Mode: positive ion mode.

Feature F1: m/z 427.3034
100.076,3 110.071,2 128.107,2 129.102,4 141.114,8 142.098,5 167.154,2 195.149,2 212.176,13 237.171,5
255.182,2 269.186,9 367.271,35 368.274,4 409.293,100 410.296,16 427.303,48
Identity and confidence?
Formula C20H38N6O4, ion [M+H]+. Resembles leupeptin (CC(=O)NC(CC(C)C)C(=O)NC(CC(C)C)C(=O)NC(C=O)CCCN=C(N)N) but not peak for peak; possibly an isomer. Class: Organic acids and derivatives / Carboxylic acids and derivatives. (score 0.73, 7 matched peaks). Retention 2.4 min.
Fragment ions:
  m/z 427.303 precursor
  m/z 409.293 C20H37N6O3+
  m/z 367.271 C19H35N4O3+
  m/z 269.186 C14H25N2O3+
  m/z 237.171 C12H21N4O+
  m/z 212.176 C11H22N3O+
  m/z 142.098 C6H12N3O+
  m/z 141.114 C6H13N4+

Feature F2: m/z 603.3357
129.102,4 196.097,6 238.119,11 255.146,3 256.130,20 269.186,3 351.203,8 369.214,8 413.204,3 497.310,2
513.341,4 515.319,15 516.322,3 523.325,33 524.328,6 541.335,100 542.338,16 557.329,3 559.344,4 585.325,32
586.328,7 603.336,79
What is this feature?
Ion C26H47N6O10+; neutral C26H46N6O10, RDBE 7; structure open. Retention 2.4 min.
Fragment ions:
  m/z 603.336 precursor
  m/z 585.325 C26H45N6O9+
  m/z 541.335 C25H45N6O7+
  m/z 515.319 C23H43N6O7+
  m/z 256.130 C11H18N3O4+
  m/z 238.119 C11H16N3O3+
  m/z 196.097 C10H14NO3+

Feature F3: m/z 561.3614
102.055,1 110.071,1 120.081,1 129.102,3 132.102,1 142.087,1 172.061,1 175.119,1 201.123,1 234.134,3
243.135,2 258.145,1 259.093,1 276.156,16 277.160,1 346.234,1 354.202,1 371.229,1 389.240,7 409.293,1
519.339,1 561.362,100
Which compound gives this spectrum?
Likely formula C25H48N6O8 ([M+H]+, ion C25H49N6O8+). Retention 2.5 min.
Fragment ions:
  m/z 561.362 precursor
  m/z 519.339 C24H47N4O8+
  m/z 389.240 C17H33N4O6+
  m/z 371.229 C17H31N4O5+
  m/z 354.202 C17H28N3O5+
  m/z 346.234 C16H32N3O5+
  m/z 276.156 C11H22N3O5+
  m/z 258.145 C11H20N3O4+
  m/z 234.134 C10H20NO5+
  m/z 201.123 C9H17N2O3+
  m/z 175.119 C6H15N4O2+
  m/z 172.061 C7H10NO4+
  m/z 142.087 C7H12NO2+
  m/z 132.102 C6H14NO2+
  m/z 120.081 C8H10N+
  m/z 110.071 C5H8N3+
  m/z 102.055 C4H8NO2+

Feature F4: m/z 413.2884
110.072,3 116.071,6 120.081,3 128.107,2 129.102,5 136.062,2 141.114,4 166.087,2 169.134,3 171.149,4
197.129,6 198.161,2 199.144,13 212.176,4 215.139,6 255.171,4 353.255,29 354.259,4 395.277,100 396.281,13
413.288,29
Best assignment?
C19H36N6O4, [M+H]+: Leupeptin analogue LVR (or VLR) or an isomer (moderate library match). CC(=O)NC(CC(C)C)C(=O)NC(C(=O)NC(C=O)CCCN=C(N)N)C(C)C. Class: Organic acids and derivatives / Carboxylic acids and derivatives. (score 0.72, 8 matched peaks). Retention 2.3 min.
Fragment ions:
  m/z 413.288 precursor
  m/z 395.277 C19H35N6O3+
  m/z 353.255 C18H33N4O3+
  m/z 255.171 C13H23N2O3+
  m/z 198.161 C10H20N3O+

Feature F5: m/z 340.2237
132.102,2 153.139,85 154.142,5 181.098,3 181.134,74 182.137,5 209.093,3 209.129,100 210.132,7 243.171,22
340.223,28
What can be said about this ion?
Likely formula C17H29N3O4 ([M+H]+, ion C17H30N3O4+). Retention 2.4 min.
Fragment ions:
  m/z 340.223 precursor
  m/z 243.171 C12H23N2O3+
  m/z 209.129 C11H17N2O2+
  m/z 181.134 C10H17N2O+
  m/z 153.139 C9H17N2+

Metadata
Species: Streptomyces sp. BK038
MS platform: Q Exactive
Material: culture supernatant
Strain: Streptomyces sp. BK038
Medium: R2A
Method: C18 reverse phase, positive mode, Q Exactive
Extract: methanol-water (1:1)
Project: Populus trees 153 microbial isolates
